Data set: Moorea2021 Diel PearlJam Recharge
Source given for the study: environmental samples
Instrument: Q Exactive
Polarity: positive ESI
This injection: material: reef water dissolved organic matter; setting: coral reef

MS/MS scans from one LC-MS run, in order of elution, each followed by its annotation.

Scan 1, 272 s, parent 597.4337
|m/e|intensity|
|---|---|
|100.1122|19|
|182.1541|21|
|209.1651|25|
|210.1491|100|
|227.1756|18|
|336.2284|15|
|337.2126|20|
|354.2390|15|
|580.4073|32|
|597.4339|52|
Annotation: Ion C30H57N6O6+, likely [M+H]+ of C30H56N6O6; structure open. Likely class: Fatty Acyls. Estimated probability 0.95.
Chance of each structure for C30H56N6O6 [M+H]+: 0.14 NC(=O)CCCCC(=O)NCCCCCCNC(=O)CCCCC(=O)NCCCCCCNC(=O)CCCCC(N)=O (in silico); 0.86 not listed
Peak assignments: 100.1122 C6H14N+; 182.1541 C11H20NO+; 209.1651 C12H21N2O+; 210.1491 C12H20NO2+; 227.1756 C12H23N2O2+; 336.2284 C18H30N3O3+; 337.2126 C18H29N2O4+; 354.2390 C18H32N3O4+; 580.4073 C30H54N5O6+ loss of NH3; 597.4339 C30H57N6O6+ (precursor)

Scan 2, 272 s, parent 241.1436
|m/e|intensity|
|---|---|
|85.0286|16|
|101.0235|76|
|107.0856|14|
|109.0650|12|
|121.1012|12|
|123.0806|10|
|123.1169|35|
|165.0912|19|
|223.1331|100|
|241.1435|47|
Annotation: Ion C13H21O4+, likely [M+H]+ of C13H20O4; structure open. Estimated probability 0.95.
Peak assignments: 85.0286 C4H5O2+; 101.0235 C4H5O3+; 107.0856 C8H11+; 109.0650 C7H9O+; 121.1012 C9H13+; 123.0806 C8H11O+; 123.1169 C9H15+; 165.0912 C10H13O2+ loss of C3H8O2; 223.1331 C13H19O3+ loss of H2O; 241.1435 C13H21O4+ (precursor)

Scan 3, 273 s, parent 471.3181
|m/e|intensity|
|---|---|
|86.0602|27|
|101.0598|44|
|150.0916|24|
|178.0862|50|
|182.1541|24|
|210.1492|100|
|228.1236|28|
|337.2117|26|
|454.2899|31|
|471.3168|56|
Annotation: Ion C23H43N4O6+, likely [M+H]+ of C23H42N4O6; structure open. Estimated probability 0.93.
Peak assignments: 86.0602 C4H8NO+; 101.0598 C5H9O2+; 150.0916 C9H12NO+; 178.0862 C10H12NO2+; 182.1541 C11H20NO+; 210.1492 C12H20NO2+; 228.1236 C11H18NO4+; 337.2117 C18H29N2O4+; 471.3168 C23H43N4O6+ (precursor)

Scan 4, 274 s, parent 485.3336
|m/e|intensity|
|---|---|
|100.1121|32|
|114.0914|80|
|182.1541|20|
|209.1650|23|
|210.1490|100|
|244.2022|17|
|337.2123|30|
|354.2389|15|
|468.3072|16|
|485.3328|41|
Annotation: Ion C24H45N4O6+, likely [M+H]+ of C24H44N4O6; structure open. Estimated probability 0.90.
Peak assignments: 100.1121 C6H14N+; 114.0914 C6H12NO+; 182.1541 C11H20NO+; 209.1650 C12H21N2O+; 210.1490 C12H20NO2+; 244.2022 C12H26N3O2+; 337.2123 C18H29N2O4+; 354.2389 C18H32N3O4+; 468.3072 C24H42N3O6+ loss of NH3; 485.3328 C24H45N4O6+ (precursor)

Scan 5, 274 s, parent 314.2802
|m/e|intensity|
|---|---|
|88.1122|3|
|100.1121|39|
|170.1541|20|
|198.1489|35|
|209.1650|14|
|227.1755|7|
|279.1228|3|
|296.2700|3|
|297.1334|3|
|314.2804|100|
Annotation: Ion C17H36N3O2+, likely [M+H]+ of C17H35N3O2; structure open. Estimated probability 0.97.
Chance of each structure for C17H35N3O2 [M+H]+: 0.20 CCCCCNC(=O)CCCCC(=O)NCCCCCCN (in silico); 0.80 not listed
Peak assignments: 88.1122 C5H14N+; 100.1121 C6H14N+; 170.1541 C10H20NO+; 198.1489 C11H20NO2+; 227.1755 C12H23N2O2+ loss of C5H13N; 296.2700 C17H34N3O+ loss of H2O; 314.2804 C17H36N3O2+ (precursor)

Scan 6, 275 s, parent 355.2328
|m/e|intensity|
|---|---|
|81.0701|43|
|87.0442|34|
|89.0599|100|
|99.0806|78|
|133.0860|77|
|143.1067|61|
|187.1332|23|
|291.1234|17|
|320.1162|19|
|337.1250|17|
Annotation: Ion C16H35O8+, likely [M+H]+ of C16H34O8; structure open. Estimated probability 0.96.
Peak assignments: 81.0701 C6H9+; 87.0442 C4H7O2+; 89.0599 C4H9O2+; 99.0806 C6H11O+; 133.0860 C6H13O3+; 143.1067 C8H15O2+; 187.1332 C10H19O3+

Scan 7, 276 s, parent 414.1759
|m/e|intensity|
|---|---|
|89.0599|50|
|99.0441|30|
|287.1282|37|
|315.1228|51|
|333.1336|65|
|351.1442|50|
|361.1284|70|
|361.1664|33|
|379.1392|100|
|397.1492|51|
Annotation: Ion C19H28NO9+, likely [M+NH4]+ of C19H24O9; structure open. Estimated probability 0.95.
Peak assignments: 89.0599 C4H9O2+; 99.0441 C5H7O2+; 287.1282 C17H19O4+; 315.1228 C18H19O5+ loss of CH9NO4; 333.1336 C18H21O6+ loss of CH7NO3; 351.1442 C18H23O7+ loss of CH5NO2; 361.1284 C19H21O7+ loss of 2 H2O + NH3; 379.1392 C19H23O8+ loss of H2O + NH3; 397.1492 C19H25O9+ loss of NH3

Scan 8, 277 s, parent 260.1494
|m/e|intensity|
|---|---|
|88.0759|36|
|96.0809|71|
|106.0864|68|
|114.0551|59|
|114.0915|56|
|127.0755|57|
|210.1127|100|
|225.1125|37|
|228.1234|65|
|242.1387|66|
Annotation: Ion C12H22NO5+, likely [M+H]+ of C12H21NO5; structure open. Likely class: Fatty Acyls. Estimated probability 0.98.
Peak assignments: 88.0759 C4H10NO+; 96.0809 C6H10N+; 106.0864 C4H12NO2+; 114.0551 C5H8NO2+; 114.0915 C6H12NO+; 127.0755 C7H11O2+; 210.1127 C11H16NO3+ loss of CH6O2; 225.1125 C12H17O4+ loss of H2O + NH3; 228.1234 C11H18NO4+ loss of CH4O; 242.1387 C12H20NO4+ loss of H2O

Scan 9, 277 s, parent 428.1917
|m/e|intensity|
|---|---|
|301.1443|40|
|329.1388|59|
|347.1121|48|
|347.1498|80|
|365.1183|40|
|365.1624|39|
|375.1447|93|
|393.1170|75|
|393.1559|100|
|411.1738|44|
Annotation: Ion C20H30NO9+, likely [M+NH4]+ of C20H26O9; structure open. Estimated probability 0.97.
Peak assignments: 301.1443 C18H21O4+; 329.1388 C19H21O5+ loss of CH9NO4; 347.1121 C18H19O7+ loss of C2H11NO2; 347.1498 C19H23O6+ loss of CH7NO3; 375.1447 C20H23O7+ loss of 2 H2O + NH3; 393.1559 C20H25O8+ loss of H2O + NH3

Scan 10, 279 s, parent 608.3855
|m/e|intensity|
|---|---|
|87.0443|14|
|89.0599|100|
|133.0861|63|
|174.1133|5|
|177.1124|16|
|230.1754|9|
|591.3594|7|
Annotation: [M+NH4]+ of C26H54O14. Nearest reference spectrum HO-PEG13-OH, OCCOCCOCCOCCOCCOCCOCCOCCOCCOCCOCCOCCOCCO; the fit is partial, so an isomer is as likely.
Peak assignments: 87.0443 C4H7O2+; 89.0599 C4H9O2+; 133.0861 C6H13O3+; 177.1124 C8H17O4+

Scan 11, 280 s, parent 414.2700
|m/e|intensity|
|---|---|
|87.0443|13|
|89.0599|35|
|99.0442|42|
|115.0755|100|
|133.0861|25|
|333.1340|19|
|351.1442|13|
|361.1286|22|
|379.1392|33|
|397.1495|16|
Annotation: Ion C18H40NO9+, likely [M+NH4]+ of C18H36O9; structure open. Estimated probability 0.97.
Chance of each structure for C18H36O9 [M+NH4]+: 0.27 C=COCCOCCOCCOCCOCCOCCOCCOCCO; 0.73 not listed
Peak assignments: 87.0443 C4H7O2+; 89.0599 C4H9O2+; 99.0442 C5H7O2+; 115.0755 C6H11O2+; 133.0861 C6H13O3+

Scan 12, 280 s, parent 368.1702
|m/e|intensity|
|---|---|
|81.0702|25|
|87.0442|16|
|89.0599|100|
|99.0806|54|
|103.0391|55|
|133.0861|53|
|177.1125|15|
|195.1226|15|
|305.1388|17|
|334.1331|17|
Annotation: Ion C18H26NO7+, likely [M+NH4]+ of C18H22O7; structure open. Estimated probability 0.98.
Peak assignments: 81.0702 C6H9+; 87.0442 C4H7O2+; 89.0599 C4H9O2+; 99.0806 C6H11O+; 103.0391 C4H7O3+; 133.0861 C6H13O3+; 177.1125 C8H17O4+; 195.1226 C8H19O5+; 305.1388 C17H21O5+ loss of CH5NO2
